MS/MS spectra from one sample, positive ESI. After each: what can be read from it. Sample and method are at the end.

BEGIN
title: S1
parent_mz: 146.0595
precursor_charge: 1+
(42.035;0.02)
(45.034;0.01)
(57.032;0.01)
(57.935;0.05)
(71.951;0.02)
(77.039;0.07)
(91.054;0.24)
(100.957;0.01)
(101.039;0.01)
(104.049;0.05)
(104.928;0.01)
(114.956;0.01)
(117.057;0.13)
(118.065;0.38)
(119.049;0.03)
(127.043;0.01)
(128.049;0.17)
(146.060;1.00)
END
Tentative: 4-Hydroxyquinoline (C9H7NO, [M+H]+), O=c1cc[nH]c2ccccc12, or a close isomer. Could also be 6-Quinolinol (Oc1ccc2ncccc2c1). Compound class: Quinolines and derivatives. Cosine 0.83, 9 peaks.
Peaks: m/z 77.039 C6H5+ (C3H3NO lost); m/z 91.054 C7H7+ (C2HNO lost); m/z 101.039 C8H5+ (CH3NO lost); m/z 104.049 C7H6N+ (C2H2O lost); m/z 117.057 C8H7N+•; m/z 118.065 C8H8N+ (CO lost); m/z 128.049 C9H6N+ (H2O lost); m/z 146.060 C9H8NO+ precursor

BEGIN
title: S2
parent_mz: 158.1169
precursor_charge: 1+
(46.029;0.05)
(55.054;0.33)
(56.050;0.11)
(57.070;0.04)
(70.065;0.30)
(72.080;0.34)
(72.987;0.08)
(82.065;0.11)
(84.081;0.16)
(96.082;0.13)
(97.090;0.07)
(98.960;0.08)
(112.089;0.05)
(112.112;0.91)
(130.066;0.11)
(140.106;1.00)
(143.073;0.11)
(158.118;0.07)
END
C8H16NO2+; most likely C8H15NO2 as [M+H]+. No structure assigned. (p = 0.94).
Peaks: m/z 46.029 CH4NO+; m/z 55.054 C4H7+; m/z 56.050 C3H6N+; m/z 57.070 C4H9+; m/z 70.065 C4H8N+ (C4H8O2 lost); m/z 72.080 C4H10N+ (C4H6O2 lost); m/z 82.065 C5H8N+ (C3H8O2 lost); m/z 84.081 C5H10N+ (C3H6O2 lost); m/z 96.082 C6H10N+ (C2H6O2 lost); m/z 112.112 C7H14N+ (CH2O2 lost); m/z 140.106 C8H14NO+ (H2O lost); m/z 158.118 C8H16NO2+ precursor

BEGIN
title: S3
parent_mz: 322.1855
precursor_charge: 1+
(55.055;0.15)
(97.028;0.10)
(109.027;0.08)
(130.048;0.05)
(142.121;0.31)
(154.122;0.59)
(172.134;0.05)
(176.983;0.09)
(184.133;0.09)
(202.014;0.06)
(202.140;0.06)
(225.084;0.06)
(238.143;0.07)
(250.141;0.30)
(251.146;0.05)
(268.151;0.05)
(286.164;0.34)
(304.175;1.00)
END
C14H28NO7+; most likely C14H27NO7 as [M+H]+. No structure assigned. (p = 0.96).
Peaks: m/z 55.055 C4H7+; m/z 97.028 C5H5O2+; m/z 142.121 C8H16NO+; m/z 154.122 C9H16NO+; m/z 172.134 C9H18NO2+; m/z 184.133 C10H18NO2+; m/z 238.143 C13H20NO3+ (CH8O4 lost); m/z 286.164 C14H24NO5+ (2 H2O lost); m/z 304.175 C14H26NO6+ (H2O lost)

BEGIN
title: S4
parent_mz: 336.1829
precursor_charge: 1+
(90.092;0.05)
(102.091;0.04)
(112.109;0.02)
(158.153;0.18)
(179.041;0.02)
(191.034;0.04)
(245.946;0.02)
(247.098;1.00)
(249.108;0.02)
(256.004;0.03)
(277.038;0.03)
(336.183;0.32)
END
Level 2: Hydroxychloroquine | C18H26ClN3O | [M+H]+ | CCN(CCO)CCCC(C)Nc1ccnc2cc(Cl)ccc12. (Organoheterocyclic compounds > Quinolines and derivatives). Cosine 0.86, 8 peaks.
Peaks: m/z 90.092 C4H12NO+ from *N(CC)CCO; m/z 102.091 C5H12NO+ from *CN(CC)CCO; m/z 158.153 C9H20NO+ from *C(C)CCCN(CC)CCO; m/z 247.098 C14H16ClN2+ from *CCCC(C)Nc1ccnc2cc(Cl)ccc12; m/z 336.183 C18H27ClN3O+ precursor

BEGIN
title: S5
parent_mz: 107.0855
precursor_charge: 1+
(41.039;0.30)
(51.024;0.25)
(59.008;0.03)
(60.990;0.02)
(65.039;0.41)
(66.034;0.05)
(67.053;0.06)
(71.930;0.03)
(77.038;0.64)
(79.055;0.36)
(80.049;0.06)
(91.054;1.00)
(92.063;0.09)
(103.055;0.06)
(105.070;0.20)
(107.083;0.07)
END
Composition C8H11+; not identified further. May be an in-source fragment. (p = 1.00).
Peaks: m/z 41.039 C3H5+ (C5H6 lost); m/z 51.024 C4H3+ (C4H8 lost); m/z 65.039 C5H5+ (C3H6 lost); m/z 67.053 C5H7+ (C3H4 lost); m/z 77.038 C6H5+ (C2H6 lost); m/z 79.055 C6H7+ (C2H4 lost); m/z 91.054 C7H7+ (CH4 lost)

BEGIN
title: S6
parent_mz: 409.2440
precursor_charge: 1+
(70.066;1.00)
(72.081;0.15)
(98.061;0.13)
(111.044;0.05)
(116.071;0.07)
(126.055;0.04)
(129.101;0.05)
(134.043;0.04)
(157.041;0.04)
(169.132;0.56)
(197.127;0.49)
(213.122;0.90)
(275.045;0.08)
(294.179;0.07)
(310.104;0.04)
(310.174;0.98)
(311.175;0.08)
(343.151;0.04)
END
C20H33N4O5+; most likely C20H32N4O5 as [M+H]+. No structure assigned. Class: Polypeptides. (p = 0.97).
Peaks: m/z 70.066 C4H8N+; m/z 72.081 C4H10N+; m/z 98.061 C5H8NO+; m/z 111.044 C6H7O2+; m/z 116.071 C5H10NO2+; m/z 126.055 C6H8NO2+; m/z 169.132 C9H17N2O+; m/z 197.127 C10H17N2O2+; m/z 213.122 C10H17N2O3+; m/z 294.179 C15H24N3O3+; m/z 310.174 C15H24N3O4+ (C5H9NO lost)
Chance of each structure for C20H32N4O5 [M+H]+: CC(C)C(N)C(=O)N1CCCC1C(=O)N1CCCC1C(=O)N1CCCC1C(=O)O (in silico), p=0.22; other, p=0.78

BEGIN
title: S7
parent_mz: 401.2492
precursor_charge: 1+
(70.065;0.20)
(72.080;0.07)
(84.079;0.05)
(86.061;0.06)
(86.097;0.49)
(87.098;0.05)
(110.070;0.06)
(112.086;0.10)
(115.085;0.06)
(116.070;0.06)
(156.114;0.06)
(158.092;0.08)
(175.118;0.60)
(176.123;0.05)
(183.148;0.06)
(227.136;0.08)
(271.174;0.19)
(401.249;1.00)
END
C17H33N6O5+; most likely C17H32N6O5 as [M+H]+. No structure assigned. Class: Polypeptides. (p = 0.93).
Peaks: m/z 70.065 C4H8N+; m/z 72.080 C4H10N+; m/z 86.061 C4H8NO+; m/z 86.097 C5H12N+; m/z 112.086 C5H10N3+; m/z 116.070 C5H10NO2+; m/z 158.092 C6H12N3O2+; m/z 175.118 C6H15N4O2+; m/z 183.148 C10H19N2O+; m/z 227.136 C6H19N4O5+; m/z 401.249 C17H33N6O5+ precursor

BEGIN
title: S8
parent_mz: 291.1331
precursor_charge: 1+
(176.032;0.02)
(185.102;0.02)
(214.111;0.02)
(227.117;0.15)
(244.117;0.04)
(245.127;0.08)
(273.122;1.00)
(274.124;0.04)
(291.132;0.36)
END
C15H19N2O4+; most likely C15H18N2O4 as [M+H]+. No structure assigned. (p = 0.92).
Peaks: m/z 227.117 C14H15N2O+ (CH2O2 + H2O lost); m/z 245.127 C14H17N2O2+ (CH2O2 lost); m/z 273.122 C15H17N2O3+ (H2O lost); m/z 291.132 C15H19N2O4+ precursor

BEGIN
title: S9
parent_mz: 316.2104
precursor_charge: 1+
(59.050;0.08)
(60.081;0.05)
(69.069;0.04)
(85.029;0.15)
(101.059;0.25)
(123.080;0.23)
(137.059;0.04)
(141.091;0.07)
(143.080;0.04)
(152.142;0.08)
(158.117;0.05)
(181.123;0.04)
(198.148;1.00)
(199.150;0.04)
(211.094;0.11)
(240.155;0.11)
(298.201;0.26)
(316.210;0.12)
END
Best ion formula, uncertain: C16H30NO5+. (p = 0.53).
Peaks: m/z 60.081 C3H10N+; m/z 85.029 C4H5O2+; m/z 101.059 C5H9O2+; m/z 123.080 C8H11O+; m/z 137.059 C8H9O2+; m/z 141.091 C8H13O2+; m/z 152.142 C10H18N+; m/z 158.117 C8H16NO2+; m/z 198.148 C11H20NO2+; m/z 298.201 C16H28NO4+ (H2O lost); m/z 316.210 C16H30NO5+ precursor

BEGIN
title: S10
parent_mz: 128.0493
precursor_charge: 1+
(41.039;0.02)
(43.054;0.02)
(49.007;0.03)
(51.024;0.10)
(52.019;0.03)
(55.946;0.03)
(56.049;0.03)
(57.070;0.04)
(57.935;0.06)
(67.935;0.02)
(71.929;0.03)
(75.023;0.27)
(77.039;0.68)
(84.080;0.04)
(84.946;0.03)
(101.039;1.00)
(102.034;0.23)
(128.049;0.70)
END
Composition C9H6N+; not identified further. (p = 1.00).
Peaks: m/z 51.024 C4H3+ (C5H3N lost); m/z 101.039 C8H5+ (HCN lost); m/z 102.034 C7H4N+ (C2H2 lost); m/z 128.049 C9H6N+ precursor

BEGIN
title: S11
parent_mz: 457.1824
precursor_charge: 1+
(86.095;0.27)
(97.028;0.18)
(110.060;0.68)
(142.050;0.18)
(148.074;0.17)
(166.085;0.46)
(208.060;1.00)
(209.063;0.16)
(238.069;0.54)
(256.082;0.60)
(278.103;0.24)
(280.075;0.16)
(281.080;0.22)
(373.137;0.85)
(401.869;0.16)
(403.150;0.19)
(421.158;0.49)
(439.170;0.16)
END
Formula C21H24N6O6 ([M+H]+), rings plus double bonds: 13. No structure assigned.
Peaks: m/z 97.028 C5H5O2+; m/z 110.060 C6H8NO+; m/z 142.050 C6H8NO3+; m/z 166.085 C9H12NO2+; m/z 238.069 C11H12NO5+; m/z 403.150 C21H19N6O3+ (3 H2O lost); m/z 421.158 C21H21N6O4+ (2 H2O lost); m/z 439.170 C21H23N6O5+ (H2O lost)

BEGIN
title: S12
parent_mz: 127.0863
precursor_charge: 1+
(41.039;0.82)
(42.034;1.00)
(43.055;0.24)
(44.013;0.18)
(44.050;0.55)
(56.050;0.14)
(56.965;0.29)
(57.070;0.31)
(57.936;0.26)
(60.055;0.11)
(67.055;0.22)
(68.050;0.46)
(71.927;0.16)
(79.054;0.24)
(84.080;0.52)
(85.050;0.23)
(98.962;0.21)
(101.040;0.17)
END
C6H11N2O+; most likely C6H10N2O as [M+H]+. No structure assigned. (p = 0.92).
Peaks: m/z 41.039 C3H5+ (C3H6N2O lost); m/z 42.034 C2H4N+ (C4H7NO lost); m/z 43.055 C3H7+ (C3H4N2O lost); m/z 44.013 CH2NO+ (C5H9N lost); m/z 44.050 C2H6N+ (C4H5NO lost); m/z 56.050 C3H6N+ (C3H5NO lost); m/z 57.070 C4H9+ (C2H2N2O lost); m/z 67.055 C5H7+ (CH4N2O lost); m/z 68.050 C4H6N+ (C2H5NO lost); m/z 84.080 C5H10N+ (HNCO lost)
Chance of each structure for C6H10N2O [M+H]+: 4,6-dimethyl-3,4-dihydro-1H-pyrimidin-2-one, CC1=CC(C)NC(=O)N1, p=0.19; 4,4-dimethyl-5-methylideneimidazolidin-2-one, C=C1NC(=O)NC1(C)C, p=0.13; other, p=0.68

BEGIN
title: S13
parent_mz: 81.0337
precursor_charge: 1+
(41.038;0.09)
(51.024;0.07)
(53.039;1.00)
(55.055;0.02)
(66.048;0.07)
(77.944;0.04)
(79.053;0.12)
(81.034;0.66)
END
Composition C5H5O+; not identified further. (p = 1.00).
Peaks: m/z 51.024 C4H3+ (CH2O lost); m/z 53.039 C4H5+ (CO lost); m/z 81.034 C5H5O+ precursor

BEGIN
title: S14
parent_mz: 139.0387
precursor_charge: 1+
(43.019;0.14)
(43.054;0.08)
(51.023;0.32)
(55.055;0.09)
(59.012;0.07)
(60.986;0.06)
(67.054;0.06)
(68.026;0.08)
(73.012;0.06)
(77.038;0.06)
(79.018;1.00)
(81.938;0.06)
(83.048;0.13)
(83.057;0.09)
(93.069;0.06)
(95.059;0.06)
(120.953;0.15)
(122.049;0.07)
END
Composition C7H7O3+; not identified further. (p = 1.00).
Peaks: m/z 43.019 C2H3O+ (C5H4O2 lost); m/z 51.023 C4H3+ (C3H4O3 lost); m/z 55.055 C4H7+ (C3O3 lost); m/z 59.012 C2H3O2+ (C5H4O lost); m/z 67.054 C5H7+ (C2O3 lost); m/z 77.038 C6H5+ (CH2O3 lost); m/z 79.018 C5H3O+ (C2H4O2 lost); m/z 83.048 C5H7O+ (C2O2 lost)

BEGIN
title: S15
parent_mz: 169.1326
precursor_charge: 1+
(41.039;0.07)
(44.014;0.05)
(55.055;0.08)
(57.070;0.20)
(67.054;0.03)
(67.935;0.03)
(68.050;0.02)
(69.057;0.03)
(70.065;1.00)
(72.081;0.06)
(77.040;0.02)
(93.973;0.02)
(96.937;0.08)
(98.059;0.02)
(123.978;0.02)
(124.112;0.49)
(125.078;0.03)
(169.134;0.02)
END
Composition C9H17N2O+; not identified further. (p = 0.99).
Peaks: m/z 41.039 C3H5+; m/z 44.014 CH2NO+; m/z 55.055 C4H7+; m/z 57.070 C4H9+; m/z 70.065 C4H8N+ (C5H9NO lost); m/z 72.081 C4H10N+ (C5H7NO lost); m/z 124.112 C8H14N+ (CH3NO lost); m/z 169.134 C9H17N2O+ precursor
Chance of each structure for C9H16N2O [M+H]+: CC1(C)CNC(=O)C2CCCN21, p=0.07; CC1(C)CN2CCCC2C(=O)N1 (in silico), p=0.07; CC(C)C1NC(=O)C2CCCN21 (in silico), p=0.03; other, p=0.83

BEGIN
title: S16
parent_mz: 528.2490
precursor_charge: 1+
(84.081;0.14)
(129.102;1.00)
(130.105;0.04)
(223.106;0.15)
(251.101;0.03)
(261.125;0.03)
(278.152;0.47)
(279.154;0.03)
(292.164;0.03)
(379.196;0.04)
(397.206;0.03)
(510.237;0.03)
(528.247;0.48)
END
C23H38N5O7S+; most likely C23H37N5O7S as [M+H]+. No structure assigned. Class: Polypeptides. (p = 1.00).
Peaks: m/z 84.081 C5H10N+; m/z 129.102 C6H13N2O+; m/z 223.106 C11H15N2O3+; m/z 528.247 C23H38N5O7S+ precursor
Chance of each structure for C23H37N5O7S [M+H]+: CSCCC(NC(=O)C(CCCCN)NC(=O)C(Cc1ccc(O)cc1)NC(=O)C(N)CO)C(=O)O (in silico), p=0.17; other, p=0.83

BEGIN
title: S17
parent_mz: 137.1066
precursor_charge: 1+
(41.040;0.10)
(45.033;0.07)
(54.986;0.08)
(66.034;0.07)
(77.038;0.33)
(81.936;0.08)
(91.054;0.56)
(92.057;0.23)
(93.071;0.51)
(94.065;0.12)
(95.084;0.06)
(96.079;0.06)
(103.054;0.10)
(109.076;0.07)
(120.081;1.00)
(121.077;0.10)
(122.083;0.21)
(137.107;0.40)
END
Composition C8H13N2+; not identified further. Class: Benzene and substituted derivatives. May be an in-source fragment. (p = 1.00).
Peaks: m/z 66.034 C4H4N+ (C4H9N lost); m/z 77.038 C6H5+ (C2H8N2 lost); m/z 91.054 C7H7+ (CH6N2 lost); m/z 93.071 C7H9+ (CH4N2 lost); m/z 94.065 C6H8N+ (C2H5N lost); m/z 95.084 C7H11+ (CH2N2 lost); m/z 109.076 C6H9N2+ (C2H4 lost); m/z 120.081 C8H10N+ (NH3 lost); m/z 121.077 C7H9N2+ (CH4 lost); m/z 122.083 C7H10N2+•; m/z 137.107 C8H13N2+ precursor

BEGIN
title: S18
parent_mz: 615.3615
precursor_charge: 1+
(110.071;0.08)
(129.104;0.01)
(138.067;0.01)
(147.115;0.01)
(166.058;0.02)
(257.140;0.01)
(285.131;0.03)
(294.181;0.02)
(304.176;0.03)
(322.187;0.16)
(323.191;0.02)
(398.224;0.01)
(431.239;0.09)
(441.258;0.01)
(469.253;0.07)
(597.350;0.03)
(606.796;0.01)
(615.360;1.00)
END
C30H47N8O6+; most likely C30H46N8O6 as [M+H]+. No structure assigned. Class: Polypeptides. (p = 0.95).
Peaks: m/z 110.071 C5H8N3+; m/z 138.067 C6H8N3O+; m/z 294.181 C15H24N3O3+; m/z 322.187 C15H24N5O3+; m/z 597.350 C30H45N8O5+ (H2O lost); m/z 615.360 C30H47N8O6+ precursor

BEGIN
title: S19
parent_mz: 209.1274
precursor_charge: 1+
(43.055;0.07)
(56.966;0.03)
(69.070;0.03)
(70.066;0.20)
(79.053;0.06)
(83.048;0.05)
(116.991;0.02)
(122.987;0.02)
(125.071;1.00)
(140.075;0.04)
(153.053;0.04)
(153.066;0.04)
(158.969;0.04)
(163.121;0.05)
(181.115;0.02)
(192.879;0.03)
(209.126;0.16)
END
Composition C11H17N2O2+; not identified further. (p = 0.97).
Peaks: m/z 43.055 C3H7+; m/z 70.066 C4H8N+; m/z 125.071 C6H9N2O+ (C5H8O lost); m/z 163.121 C10H15N2+ (CH2O2 lost); m/z 209.126 C11H17N2O2+ precursor

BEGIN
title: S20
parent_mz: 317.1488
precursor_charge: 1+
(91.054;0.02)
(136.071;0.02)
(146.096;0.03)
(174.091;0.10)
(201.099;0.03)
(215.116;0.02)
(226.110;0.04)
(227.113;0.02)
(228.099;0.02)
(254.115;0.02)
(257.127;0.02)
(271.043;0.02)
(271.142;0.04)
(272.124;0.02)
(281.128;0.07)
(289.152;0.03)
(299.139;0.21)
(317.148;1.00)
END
C17H21N2O4+; most likely C17H20N2O4 as [M+H]+. No structure assigned. (p = 0.82).
Peaks: m/z 91.054 C7H7+; m/z 146.096 C10H12N+; m/z 174.091 C11H12NO+; m/z 226.110 C14H14N2O+•; m/z 257.127 C15H17N2O2+ (C2H4O2 lost); m/z 271.142 C16H19N2O2+ (CH2O2 lost); m/z 281.128 C17H17N2O2+ (2 H2O lost); m/z 289.152 C16H21N2O3+ (CO lost); m/z 299.139 C17H19N2O3+ (H2O lost); m/z 317.148 C17H21N2O4+ precursor

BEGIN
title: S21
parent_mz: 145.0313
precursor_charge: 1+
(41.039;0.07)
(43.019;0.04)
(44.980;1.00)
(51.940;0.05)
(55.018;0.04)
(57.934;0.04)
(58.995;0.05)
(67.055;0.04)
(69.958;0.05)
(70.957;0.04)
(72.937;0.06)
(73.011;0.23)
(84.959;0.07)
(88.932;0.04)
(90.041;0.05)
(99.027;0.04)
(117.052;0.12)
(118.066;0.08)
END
Composition C6H9O2S+; not identified further. (p = 0.91).
Peaks: m/z 41.039 C3H5+; m/z 43.019 C2H3O+; m/z 44.980 CHS+; m/z 55.018 C3H3O+ (C3H6OS lost); m/z 58.995 C2H3S+ (C4H6O2 lost); m/z 73.011 C3H5S+ (C3H4O2 lost); m/z 99.027 C5H7S+ (CH2O2 lost)
Chance of each structure for C6H8O2S [M+H]+: prop-2-enylsulfanyl prop-2-enoate, C=CCSOC(=O)C=C, p=0.07; 3-prop-2-enylsulfanylprop-2-enoic acid, C=CCSC=CC(=O)O, p=0.05; O=C1CCC(C2CS2)O1 (in silico), p=0.04; other, p=0.84

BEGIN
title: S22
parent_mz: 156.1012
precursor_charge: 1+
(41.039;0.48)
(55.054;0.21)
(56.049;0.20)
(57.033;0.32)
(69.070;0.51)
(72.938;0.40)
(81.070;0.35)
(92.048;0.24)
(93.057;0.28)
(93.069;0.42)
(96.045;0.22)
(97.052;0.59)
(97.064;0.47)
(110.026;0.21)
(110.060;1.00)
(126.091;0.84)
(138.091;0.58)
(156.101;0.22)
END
Composition C8H14NO2+; not identified further. (p = 0.99).
Peaks: m/z 41.039 C3H5+; m/z 55.054 C4H7+; m/z 56.049 C3H6N+; m/z 57.033 C3H5O+ (C5H9NO lost); m/z 69.070 C5H9+ (C3H5NO2 lost); m/z 81.070 C6H9+ (C2H5NO2 lost); m/z 92.048 C6H6N+ (C2H8O2 lost); m/z 93.057 C6H7N+•; m/z 93.069 C7H9+ (CH5NO2 lost); m/z 96.045 C5H6NO+ (C3H8O lost); m/z 97.064 C6H9O+ (C2H5NO lost); m/z 110.060 C6H8NO+ (C2H6O lost); m/z 126.091 C7H12NO+ (CH2O lost); m/z 138.091 C8H12NO+ (H2O lost); m/z 156.101 C8H14NO2+ precursor

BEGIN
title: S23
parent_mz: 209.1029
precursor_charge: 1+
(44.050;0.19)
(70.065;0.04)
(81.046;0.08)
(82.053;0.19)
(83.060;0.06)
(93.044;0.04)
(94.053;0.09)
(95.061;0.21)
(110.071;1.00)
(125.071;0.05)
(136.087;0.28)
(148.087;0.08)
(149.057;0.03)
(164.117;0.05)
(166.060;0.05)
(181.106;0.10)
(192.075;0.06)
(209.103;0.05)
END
Composition C9H13N4O2+; not identified further. Class: Carboxylic acids and derivatives. (p = 1.00).
Peaks: m/z 44.050 C2H6N+; m/z 81.046 C4H5N2+; m/z 83.060 C4H7N2+; m/z 95.061 C5H7N2+; m/z 110.071 C5H8N3+ (C4H5NO2 lost); m/z 125.071 C6H9N2O+ (C3H4N2O lost); m/z 136.087 C7H10N3+ (C2H3NO2 lost); m/z 148.087 C8H10N3+ (CH3NO2 lost); m/z 166.060 C7H8N3O2+ (C2H5N lost); m/z 192.075 C9H10N3O2+ (NH3 lost); m/z 209.103 C9H13N4O2+ precursor

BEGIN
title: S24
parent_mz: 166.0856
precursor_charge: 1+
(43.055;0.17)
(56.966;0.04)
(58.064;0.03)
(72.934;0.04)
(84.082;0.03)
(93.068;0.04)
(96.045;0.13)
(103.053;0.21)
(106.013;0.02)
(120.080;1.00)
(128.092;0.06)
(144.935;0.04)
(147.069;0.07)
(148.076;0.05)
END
C9H12NO2+; most likely C9H11NO2 as [M+H]+. No structure assigned. (p = 0.91).
Peaks: m/z 43.055 C3H7+; m/z 96.045 C5H6NO+ (C4H6O lost); m/z 103.053 C8H7+ (CH5NO2 lost); m/z 120.080 C8H10N+ (CH2O2 lost); m/z 148.076 C9H10NO+ (H2O lost)

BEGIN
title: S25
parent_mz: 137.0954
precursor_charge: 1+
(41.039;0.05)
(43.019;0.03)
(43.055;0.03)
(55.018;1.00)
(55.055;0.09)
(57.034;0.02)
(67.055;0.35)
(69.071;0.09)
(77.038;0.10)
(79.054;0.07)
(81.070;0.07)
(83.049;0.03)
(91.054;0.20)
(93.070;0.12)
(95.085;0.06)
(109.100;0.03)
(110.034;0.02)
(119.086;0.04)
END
Composition C9H13O+; not identified further. (p = 1.00).
Peaks: m/z 41.039 C3H5+ (C6H8O lost); m/z 55.018 C3H3O+ (C6H10 lost); m/z 55.055 C4H7+ (C5H6O lost); m/z 67.055 C5H7+ (C4H6O lost); m/z 69.071 C5H9+ (C4H4O lost); m/z 77.038 C6H5+ (C3H8O lost); m/z 79.054 C6H7+ (C3H6O lost); m/z 81.070 C6H9+ (C3H4O lost); m/z 91.054 C7H7+ (C2H6O lost); m/z 93.070 C7H9+ (C2H4O lost); m/z 95.085 C7H11+ (C2H2O lost)

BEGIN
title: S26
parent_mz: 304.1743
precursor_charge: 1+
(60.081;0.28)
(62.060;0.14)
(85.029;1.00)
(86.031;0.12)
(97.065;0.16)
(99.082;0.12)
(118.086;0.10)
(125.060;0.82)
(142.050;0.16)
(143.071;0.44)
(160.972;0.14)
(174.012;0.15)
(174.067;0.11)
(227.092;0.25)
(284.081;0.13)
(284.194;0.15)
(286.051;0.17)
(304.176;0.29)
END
[M+H]+ of CAR 7:1;O2, C14H25NO6 (rule-based lipid annotation). The places of the oxygens and of any double bond are not determined.
Peaks: m/z 60.081 C3H10N+; m/z 62.060 C2H8NO+; m/z 85.029 C4H5O2+; m/z 97.065 C6H9O+; m/z 118.086 C5H12NO2+; m/z 125.060 C7H9O2+; m/z 142.050 C6H8NO3+; m/z 143.071 C7H11O3+; m/z 174.067 C11H10O2+•; m/z 227.092 C11H15O5+ (C3H11NO lost); m/z 304.176 C14H26NO6+ precursor

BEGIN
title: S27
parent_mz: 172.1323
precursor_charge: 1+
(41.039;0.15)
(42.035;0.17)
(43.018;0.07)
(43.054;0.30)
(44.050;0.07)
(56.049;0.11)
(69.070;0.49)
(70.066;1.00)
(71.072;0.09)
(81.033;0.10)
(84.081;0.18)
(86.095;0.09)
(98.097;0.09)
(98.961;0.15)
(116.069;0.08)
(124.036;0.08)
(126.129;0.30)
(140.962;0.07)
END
C9H18NO2+; most likely C9H17NO2 as [M+H]+. No structure assigned. Class: Carboxylic acids and derivatives. (p = 0.95).
Peaks: m/z 41.039 C3H5+; m/z 43.018 C2H3O+; m/z 43.054 C3H7+; m/z 44.050 C2H6N+; m/z 56.049 C3H6N+; m/z 69.070 C5H9+; m/z 70.066 C4H8N+; m/z 81.033 C5H5O+ (C4H13NO lost); m/z 84.081 C5H10N+ (C4H8O2 lost); m/z 98.097 C6H12N+ (C3H6O2 lost)
Chance of each structure for C9H17NO2 [M+H]+: 2-(cyclopropylamino)-4-methylpentanoic acid, CC(C)CC(NC1CC1)C(=O)O, p=0.07; 2-(cyclopropylamino)-3-methylpentanoic acid, CCC(C)C(NC1CC1)C(=O)O, p=0.07; 3-methyl-2-(prop-2-enylamino)pentanoic acid, C=CCNC(C(=O)O)C(C)CC, p=0.06; other, p=0.80

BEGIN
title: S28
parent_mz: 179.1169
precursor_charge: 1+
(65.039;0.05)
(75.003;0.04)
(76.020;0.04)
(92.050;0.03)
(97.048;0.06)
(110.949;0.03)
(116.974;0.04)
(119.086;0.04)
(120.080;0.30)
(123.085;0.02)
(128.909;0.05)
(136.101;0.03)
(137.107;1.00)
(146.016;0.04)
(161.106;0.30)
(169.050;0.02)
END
Composition C10H15N2O+; not identified further. Class: Benzene and substituted derivatives. (p = 1.00).
Peaks: m/z 65.039 C5H5+; m/z 119.086 C9H11+ (CH4N2O lost); m/z 120.080 C8H10N+ (C2H5NO lost); m/z 137.107 C8H13N2+ (C2H2O lost); m/z 161.106 C10H13N2+ (H2O lost)

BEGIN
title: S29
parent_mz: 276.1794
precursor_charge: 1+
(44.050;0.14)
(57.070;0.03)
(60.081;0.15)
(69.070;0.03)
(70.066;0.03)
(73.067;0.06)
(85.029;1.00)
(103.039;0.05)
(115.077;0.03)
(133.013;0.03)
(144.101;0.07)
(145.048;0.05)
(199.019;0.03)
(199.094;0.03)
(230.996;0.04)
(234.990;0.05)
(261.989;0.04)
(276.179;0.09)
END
acylcarnitine; CAR 6:0;O; C13H25NO5; [M+H]+. The places of the oxygens and of any double bond are not determined.
Peaks: m/z 44.050 C2H6N+; m/z 60.081 C3H10N+; m/z 85.029 C4H5O2+; m/z 103.039 C4H7O3+; m/z 144.101 C7H14NO2+; m/z 145.048 C6H9O4+; m/z 276.179 C13H26NO5+ precursor

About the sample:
Species: Homo sapiens
MS platform: 6545 Q-TOF LC/MS
Study: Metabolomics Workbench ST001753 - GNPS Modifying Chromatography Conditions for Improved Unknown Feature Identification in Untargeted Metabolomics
